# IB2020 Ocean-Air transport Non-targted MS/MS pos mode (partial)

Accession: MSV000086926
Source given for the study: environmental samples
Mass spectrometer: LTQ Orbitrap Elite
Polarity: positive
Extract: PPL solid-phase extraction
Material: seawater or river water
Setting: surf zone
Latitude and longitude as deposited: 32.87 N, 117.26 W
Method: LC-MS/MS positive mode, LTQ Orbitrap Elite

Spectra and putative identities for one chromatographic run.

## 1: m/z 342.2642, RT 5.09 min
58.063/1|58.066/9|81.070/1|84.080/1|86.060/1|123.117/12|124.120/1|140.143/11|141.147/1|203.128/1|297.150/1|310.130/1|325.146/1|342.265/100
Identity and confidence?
Composition C19H36NO4+; not identified further. Class: Fatty Acyls.

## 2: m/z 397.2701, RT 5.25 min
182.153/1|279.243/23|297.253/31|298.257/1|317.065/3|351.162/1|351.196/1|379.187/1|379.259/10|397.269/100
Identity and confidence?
Best ion formula, uncertain: C21H37N2O5+.

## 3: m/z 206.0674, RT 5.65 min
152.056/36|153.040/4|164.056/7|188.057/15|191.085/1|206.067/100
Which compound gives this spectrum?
C8H8N5O2+; most likely C8H7N5O2 as [M+H]+. No structure assigned. Class: Imidazopyrimidines.
Candidates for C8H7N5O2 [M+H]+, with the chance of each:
N-(6-oxo-1,7-dihydropurin-2-yl)prop-2-enamide, C=CC(=O)Nc1nc2nc[nH]c2c(=O)[nH]1, p=0.10
3-[(6-oxo-1,7-dihydropurin-2-yl)amino]prop-2-enal, O=CC=CNc1nc2nc[nH]c2c(=O)[nH]1, p=0.04
something else, p=0.86

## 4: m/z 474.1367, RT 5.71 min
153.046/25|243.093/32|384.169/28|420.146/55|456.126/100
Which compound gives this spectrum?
Formula C18H20F3N9O ([M+K]+), rings plus double bonds: 12. No structure assigned.

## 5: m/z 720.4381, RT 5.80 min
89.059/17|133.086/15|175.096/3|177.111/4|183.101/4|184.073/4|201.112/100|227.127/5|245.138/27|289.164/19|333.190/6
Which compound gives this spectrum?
C32H66NO16+; most likely C32H62O16 as [M+NH4]+. No structure assigned.
Candidates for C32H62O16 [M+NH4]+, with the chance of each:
O=C(CCCCCCC(=O)OCCOCCOCCOCCOCCOCCO)OCCOCCOCCOCCOCCOCCO (in silico), p=0.08
O=C(O)CCCCCCC(=O)OCCOCCOCCOCCOCCOCCOCCOCCOCCOCCOCCOCCO (in silico), p=0.08
something else, p=0.84

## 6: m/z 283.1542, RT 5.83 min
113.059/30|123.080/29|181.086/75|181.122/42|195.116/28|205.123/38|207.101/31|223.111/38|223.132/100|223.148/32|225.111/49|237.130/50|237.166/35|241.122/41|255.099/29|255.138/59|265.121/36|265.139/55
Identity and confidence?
C15H23O5+; most likely C15H22O5 as [M+H]+. No structure assigned.
Candidates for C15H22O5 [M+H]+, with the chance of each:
artemisinin, CC1CCC2C(C)C(=O)OC3OC4(C)CCC1C32OO4, p=0.23
C=C1C(OO)OC2OC3(C)CCC4C(C)CCC1C24O3, p=0.15
something else, p=0.62

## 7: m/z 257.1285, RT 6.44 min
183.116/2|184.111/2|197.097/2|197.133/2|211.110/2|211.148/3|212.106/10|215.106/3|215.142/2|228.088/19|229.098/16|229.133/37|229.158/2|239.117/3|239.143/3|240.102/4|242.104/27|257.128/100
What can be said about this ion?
Composition C15H17N2O2+; not identified further.

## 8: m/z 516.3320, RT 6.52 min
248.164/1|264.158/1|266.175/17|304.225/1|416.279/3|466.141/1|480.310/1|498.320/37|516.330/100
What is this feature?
Composition C30H46NO6+; not identified further.

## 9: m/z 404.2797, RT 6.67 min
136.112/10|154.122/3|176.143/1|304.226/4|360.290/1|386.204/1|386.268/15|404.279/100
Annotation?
Composition C24H38NO4+; not identified further.

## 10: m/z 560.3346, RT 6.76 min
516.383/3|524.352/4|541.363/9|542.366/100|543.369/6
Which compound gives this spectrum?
Unassigned.

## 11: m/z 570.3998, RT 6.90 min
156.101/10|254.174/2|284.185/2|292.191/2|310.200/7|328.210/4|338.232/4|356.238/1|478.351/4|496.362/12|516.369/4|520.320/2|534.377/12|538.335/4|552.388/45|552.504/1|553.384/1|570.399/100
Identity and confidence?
C31H56NO8+; most likely C31H55NO8 as [M+H]+. No structure assigned.

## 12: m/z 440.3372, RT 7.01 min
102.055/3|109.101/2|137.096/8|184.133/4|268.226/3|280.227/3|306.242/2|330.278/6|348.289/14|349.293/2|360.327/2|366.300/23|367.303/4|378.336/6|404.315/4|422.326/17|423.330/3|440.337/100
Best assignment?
Composition C25H46NO5+; not identified further.

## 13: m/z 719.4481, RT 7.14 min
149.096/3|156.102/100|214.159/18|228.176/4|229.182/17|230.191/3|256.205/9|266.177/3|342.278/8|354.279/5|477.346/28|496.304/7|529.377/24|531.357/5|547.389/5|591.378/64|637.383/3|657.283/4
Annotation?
No confident match or formula.

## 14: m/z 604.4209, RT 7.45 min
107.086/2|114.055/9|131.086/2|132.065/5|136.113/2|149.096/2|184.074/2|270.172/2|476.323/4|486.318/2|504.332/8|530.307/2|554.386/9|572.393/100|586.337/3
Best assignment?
Composition C35H58NO7+; not identified further.

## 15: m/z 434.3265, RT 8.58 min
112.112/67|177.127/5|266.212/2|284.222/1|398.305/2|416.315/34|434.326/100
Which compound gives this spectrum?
Composition C26H44NO4+; not identified further. Class: Steroids and steroid derivatives.

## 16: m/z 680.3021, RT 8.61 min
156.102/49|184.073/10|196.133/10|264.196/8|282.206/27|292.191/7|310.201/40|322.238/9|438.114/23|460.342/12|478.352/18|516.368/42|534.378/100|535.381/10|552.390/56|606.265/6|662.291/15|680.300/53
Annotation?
Unknown.

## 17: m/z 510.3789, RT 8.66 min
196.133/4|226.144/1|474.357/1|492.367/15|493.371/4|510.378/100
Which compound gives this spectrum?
Composition C29H52NO6+; not identified further.
Candidates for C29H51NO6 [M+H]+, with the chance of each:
CCCCCCCCCCCCCCCCCC1(C)OC(=O)C(CN2C(=O)CCC2C(=O)OC)C1O, p=0.11
CCCCCCCC(O)CCCCCCC(C(=O)O)C(O)CCC1(O)CC(CC2=CCN=C2)CC1O, p=0.07
something else, p=0.82

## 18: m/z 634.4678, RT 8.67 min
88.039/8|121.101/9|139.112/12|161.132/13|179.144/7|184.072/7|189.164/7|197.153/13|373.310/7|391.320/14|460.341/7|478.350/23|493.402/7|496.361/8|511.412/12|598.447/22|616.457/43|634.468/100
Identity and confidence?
Composition C37H64NO7+; not identified further.

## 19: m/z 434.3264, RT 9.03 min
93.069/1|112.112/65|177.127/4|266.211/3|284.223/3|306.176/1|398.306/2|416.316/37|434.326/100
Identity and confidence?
Composition C26H44NO4+; not identified further. Class: Steroids and steroid derivatives.

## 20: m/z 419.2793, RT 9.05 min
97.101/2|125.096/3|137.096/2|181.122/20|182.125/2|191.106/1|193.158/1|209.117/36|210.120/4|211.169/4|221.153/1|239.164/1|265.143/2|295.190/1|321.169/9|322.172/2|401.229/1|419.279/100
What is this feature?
Composition C25H39O5+; not identified further.

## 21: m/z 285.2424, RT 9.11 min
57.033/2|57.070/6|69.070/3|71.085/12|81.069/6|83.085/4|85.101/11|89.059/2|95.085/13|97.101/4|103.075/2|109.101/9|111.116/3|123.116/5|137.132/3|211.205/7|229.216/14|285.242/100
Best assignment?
MG 14:0, C17H34O4, [M+H-H2O]+ (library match). The spectrum gives chain length, not branching or attachment site.

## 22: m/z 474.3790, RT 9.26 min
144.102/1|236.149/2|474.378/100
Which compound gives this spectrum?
Composition C26H52NO6+; not identified further.

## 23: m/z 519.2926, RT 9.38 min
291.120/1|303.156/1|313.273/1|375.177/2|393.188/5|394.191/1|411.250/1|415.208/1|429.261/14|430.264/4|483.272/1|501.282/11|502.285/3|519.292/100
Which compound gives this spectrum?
C27H44NaO8+; most likely C27H44O8 as [M+Na]+. No structure assigned.

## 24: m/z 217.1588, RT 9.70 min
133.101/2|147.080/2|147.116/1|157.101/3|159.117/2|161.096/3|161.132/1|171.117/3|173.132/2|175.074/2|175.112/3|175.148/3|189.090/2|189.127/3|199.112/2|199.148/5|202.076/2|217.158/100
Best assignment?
Composition C15H21O+; not identified further.

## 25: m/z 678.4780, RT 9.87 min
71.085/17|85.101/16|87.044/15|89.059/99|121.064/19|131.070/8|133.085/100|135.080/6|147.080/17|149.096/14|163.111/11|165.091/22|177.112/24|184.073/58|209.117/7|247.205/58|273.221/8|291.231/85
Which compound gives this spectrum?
Level 4: C35H64O11 | [M+NH4]+.

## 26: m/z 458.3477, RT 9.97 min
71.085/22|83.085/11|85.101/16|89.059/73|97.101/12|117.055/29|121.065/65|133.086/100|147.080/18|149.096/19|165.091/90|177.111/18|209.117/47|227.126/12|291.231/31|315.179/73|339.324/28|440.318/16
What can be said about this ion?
Composition C25H48NO6+; not identified further. Class: Benzene and substituted derivatives.

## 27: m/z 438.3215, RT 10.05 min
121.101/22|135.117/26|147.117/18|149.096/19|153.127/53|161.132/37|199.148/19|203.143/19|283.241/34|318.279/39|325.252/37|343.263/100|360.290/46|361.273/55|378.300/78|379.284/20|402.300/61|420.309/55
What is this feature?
Composition C25H44NO5+; not identified further.

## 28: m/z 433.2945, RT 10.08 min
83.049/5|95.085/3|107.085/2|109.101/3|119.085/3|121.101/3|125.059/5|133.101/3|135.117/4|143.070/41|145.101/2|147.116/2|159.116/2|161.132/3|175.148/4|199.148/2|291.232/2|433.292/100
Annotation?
Composition C26H41O5+; not identified further.

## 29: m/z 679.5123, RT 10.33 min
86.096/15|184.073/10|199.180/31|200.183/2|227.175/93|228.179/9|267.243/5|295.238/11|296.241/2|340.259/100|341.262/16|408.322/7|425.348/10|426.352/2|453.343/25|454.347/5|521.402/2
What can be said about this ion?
Composition C36H67N6O6+; not identified further. Class: Carboxylic acids and derivatives.
